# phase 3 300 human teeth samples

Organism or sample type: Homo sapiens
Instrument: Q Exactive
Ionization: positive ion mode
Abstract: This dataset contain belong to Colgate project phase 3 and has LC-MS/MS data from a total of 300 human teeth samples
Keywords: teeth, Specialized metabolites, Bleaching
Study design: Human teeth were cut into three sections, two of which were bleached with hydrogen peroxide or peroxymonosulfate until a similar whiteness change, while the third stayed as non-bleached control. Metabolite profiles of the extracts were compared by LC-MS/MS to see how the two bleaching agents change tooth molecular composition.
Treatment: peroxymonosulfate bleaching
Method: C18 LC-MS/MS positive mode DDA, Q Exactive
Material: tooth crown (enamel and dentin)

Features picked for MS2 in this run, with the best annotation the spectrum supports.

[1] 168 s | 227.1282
MAJOR: 97.0651 [C6H9O+],107.0859 [C8H11+],109.0650 [C7H9O+],111.0445 [C6H7O2+],113.0603 [C6H9O2+],121.1015 [C9H13+],123.0808,135.0807 [C9H11O+ (C3H8O3 lost)],139.1124 [C9H15O+ (C3H4O3 lost)],149.0965 [C10H13O+ (C2H6O3 lost)],151.0757 [C9H11O2+ (C3H8O2 lost)],163.1123 [C11H15O+ (CH2O2 + H2O lost)],167.1078 [C10H15O2+ (C2H4O2 lost)],169.0864 [C9H13O3+ (C3H6O lost)],191.1070 [C12H15O2+ (2 H2O lost)] | MINOR: 57.0340 [C3H5O+],70.0655,81.0702 [C6H9+],95.0858 [C7H11+],99.0806 [C6H11O+],145.1018 [C11H13+ (CH6O4 lost)],173.0961 [C12H13O+ (3 H2O lost)]
Annotation?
Ion formula C12H19O4+; adduct and structure open.

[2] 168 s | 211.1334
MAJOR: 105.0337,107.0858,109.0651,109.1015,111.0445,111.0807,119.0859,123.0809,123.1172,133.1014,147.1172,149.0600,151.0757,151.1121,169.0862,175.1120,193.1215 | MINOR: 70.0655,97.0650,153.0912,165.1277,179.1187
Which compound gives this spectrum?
Unassigned.

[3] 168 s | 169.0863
MAJOR: 81.0702 [C6H9+ (C3H4O3 lost)],109.0651 [C7H9O+ (C2H4O2 lost)],111.0444 [C6H7O2+ (C3H6O lost)],123.0808,127.0758 [C7H11O2+ (C2H2O lost)],169.0864 [C9H13O3+ precursor] | MINOR: 79.0546,85.8967,93.0699,95.0857,109.1019,110.0086,110.0684,128.0197,136.0761,141.0909,146.0308,151.0393,151.0761 [C9H11O2+ (H2O lost)]
Annotation?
Ion formula C9H13O3+; adduct and structure open.

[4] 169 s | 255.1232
MAJOR: 109.0652 [C7H9O+],111.0443 [C6H7O2+],123.0807,137.0966 [C9H13O+],139.0757 [C8H11O2+],139.1120 [C9H15O+],149.0965 [C10H13O+],151.0759 [C9H11O2+],167.1069 [C10H15O2+ (C3H4O3 lost)],173.0964 [C12H13O+ (CH6O4 lost)],177.0916 [C11H13O2+ (C2H6O3 lost)],179.1070 [C11H15O2+ (C2H4O3 lost)],191.1072 [C12H15O2+ (CH2O2 + H2O lost)],201.0914 [C13H13O2+ (3 H2O lost)],219.1027 [C13H15O3+ (2 H2O lost)] | MINOR: 86.0966,97.0651 [C6H9O+],121.1015 [C9H13+],135.0814 [C9H11O+],159.0808 [C11H11O+ (C2H8O4 lost)],186.0920,209.1176 [C12H17O3+ (CH2O2 lost)]
Which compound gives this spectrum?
C13H19O5+; most likely C13H18O5 as [M+H]+. No structure assigned.

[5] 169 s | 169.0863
MAJOR: 55.0548 [C4H7+],69.0702 [C5H9+],83.0858 [C6H11+ (C3H2O3 lost)],93.0700 [C7H9+ (C2H4O3 lost)],100.1123,107.0858 [C8H11+ (CH2O3 lost)],110.0685,111.0807 [C7H11O+ (C2H2O2 lost)],125.0965 [C8H13O+ (CO2 lost)],138.0918,153.0915 | MINOR: 67.0547,79.0547,81.0699,83.0494,88.9528,97.0649 [C6H9O+ (C3H4O2 lost)],109.0653 [C7H9O+ (C2H4O2 lost)],111.0444 [C6H7O2+ (C3H6O lost)],113.0597 [C6H9O2+ (C3H4O lost)],124.0843,125.0600 [C7H9O2+ (C2H4O lost)]
Which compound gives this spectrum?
Ion formula C9H13O3+; adduct and structure open.

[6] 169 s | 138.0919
MAJOR: 93.0701 [C7H9+ (CH3NO lost)],95.0857 [C7H11+ (HNCO lost)],96.0807 [C6H10N+ (C2H2O lost)],138.0918 [C8H12NO+ precursor] | MINOR: 55.0548 [C4H7+ (C4H5NO lost)],57.0339 [C3H5O+ (C5H7N lost)],67.0546 [C5H7+ (C3H5NO lost)],71.0494 [C4H7O+ (C4H5N lost)],81.0702 [C6H9+ (C2H3NO lost)],82.0653 [C5H8N+ (C3H4O lost)],84.0811 [C5H10N+ (C3H2O lost)],97.0649 [C6H9O+ (C2H3N lost)],110.0967 [C7H12N+ (CO lost)],121.1014
Best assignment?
Ion formula C8H12NO+; adduct and structure open.

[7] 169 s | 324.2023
MAJOR: 55.0548 [C4H7+],57.0340 [C3H5O+],59.0497 [C3H7O+],67.0547 [C5H7+],69.0703 [C5H9+],70.0656,71.0496 [C4H7O+],95.0856 [C7H11+],97.0649 [C6H9O+],99.0442 [C5H7O2+],101.0600 [C5H9O2+],111.0807 [C7H11O+],113.0599 [C6H9O2+],123.0810,131.0708 [C6H11O3+],137.0965 [C9H13O+],141.0914 [C8H13O2+],179.1070 [C11H15O2+] | MINOR: 73.0650 [C4H9O+],83.0494 [C5H7O+],93.0703 [C7H9+],121.1018 [C9H13+]
What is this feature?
C14H30NO7+; most likely C14H26O7 as [M+NH4]+. No structure assigned.

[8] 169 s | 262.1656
MAJOR: 57.0341 [C3H5O+],59.0498 [C3H7O+],81.0700 [C6H9+],83.0495 [C5H7O+],95.0859 [C7H11+],97.0650 [C6H9O+],99.0806 [C6H11O+],101.0599 [C5H9O2+],107.0855 [C8H11+],109.0651 [C7H9O+],111.0804 [C7H11O+],113.0598 [C6H9O2+],121.1012 [C9H13+],123.0806,127.0757 [C7H11O2+],141.0916 [C8H13O2+],149.0965 [C10H13O+],167.0695,167.1072 [C10H15O2+ (C2H9NO3 lost)],169.0862 [C9H13O3+ (C3H11NO2 lost)],227.1276 [C12H19O4+ (H2O + NH3 lost)] | MINOR: 170.0898
Identity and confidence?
C12H24NO5+; most likely C12H20O5 as [M+NH4]+. No structure assigned.

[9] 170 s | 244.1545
MAJOR: 101.0599 [C5H9O2+],109.0651 [C7H9O+],113.0600 [C6H9O2+],123.0808,147.1172 [C11H15+ (CH7NO4 lost)],151.1120 [C10H15O+ (C2H7NO3 lost)],169.0863 [C9H13O3+ (C3H9NO lost)],193.1227,211.1332 | MINOR: 81.0701 [C6H9+],86.0966,97.0650 [C6H9O+],111.0443 [C6H7O2+],119.0859 [C9H11+],121.1015 [C9H13+],127.0756 [C7H11O2+],141.0915 [C8H13O2+],165.0912 [C10H13O2+ (C2H9NO2 lost)],170.0897,175.1120,183.1022 [C10H15O3+ (C2H7NO lost)],187.0966 [C9H15O4+ (C3H7N lost)]
What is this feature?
C12H22NO4+; most likely C12H18O4 as [M+NH4]+. No structure assigned.

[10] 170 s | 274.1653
MAJOR: 101.0599 [C5H9O2+],109.0651 [C7H9O+],111.0445 [C6H7O2+],111.0807 [C7H11O+],113.0600 [C6H9O2+],147.1174 [C11H15+],151.1120 [C10H15O+],169.0869 [C9H13O3+],169.1228 [C10H17O2+],175.1123 [C12H15O+ (CH9NO4 lost)],183.1016 [C10H15O3+ (C3H9NO2 lost)],193.1230 [C12H17O2+ (CH7NO3 lost)],203.1065 [C13H15O2+ (H9NO3 lost)],211.1334 [C12H19O3+ (CH5NO2 lost)],221.1177 [C13H17O3+ (2 H2O + NH3 lost)],229.0895,239.1283 [C13H19O4+ (H2O + NH3 lost)] | MINOR: 95.0858 [C7H11+],121.1018 [C9H13+],123.0806,183.1391 [C11H19O2+ (C2H5NO3 lost)],257.1383 [C13H21O5+ (NH3 lost)]
Best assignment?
Ion formula C13H24NO5+; adduct and structure open.

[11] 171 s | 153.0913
MAJOR: 93.0701 [C7H9+ (C2H4O2 lost)],95.0492 [C6H7O+ (C3H6O lost)],107.0861 [C8H11+ (CH2O2 lost)],111.0443 [C6H7O2+ (C3H6 lost)],111.0807 [C7H11O+ (C2H2O lost)],112.0064,124.0766,124.0873,130.0172,153.0907 [C9H13O2+ precursor] | MINOR: 59.0735,69.0703 [C5H9+ (C4H4O2 lost)],84.0117,85.0398,96.0447,96.0809,109.0646 [C7H9O+ (C2H4O lost)],111.0556,115.0076,122.0604,125.0963 [C8H13O+ (CO lost)],135.0808 [C9H11O+ (H2O lost)]
What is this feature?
Ion formula C9H13O2+; adduct and structure open.

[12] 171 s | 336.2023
MAJOR: 55.0548 [C4H7+],59.0497 [C3H7O+],69.0703 [C5H9+],70.0655,95.0860 [C7H11+],97.0650 [C6H9O+],98.0683,99.0443 [C5H7O2+],101.0599 [C5H9O2+],102.0633,109.0651 [C7H9O+],113.0598 [C6H9O2+],115.0757 [C6H11O2+],116.0788,121.1017 [C9H13+],123.0808,124.0844,131.0708 [C6H11O3+],169.0861 [C9H13O3+],170.0900,209.0786 | MINOR: 111.0444 [C6H7O2+]
Best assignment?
C15H30NO7+; most likely C15H26O7 as [M+NH4]+. No structure assigned.
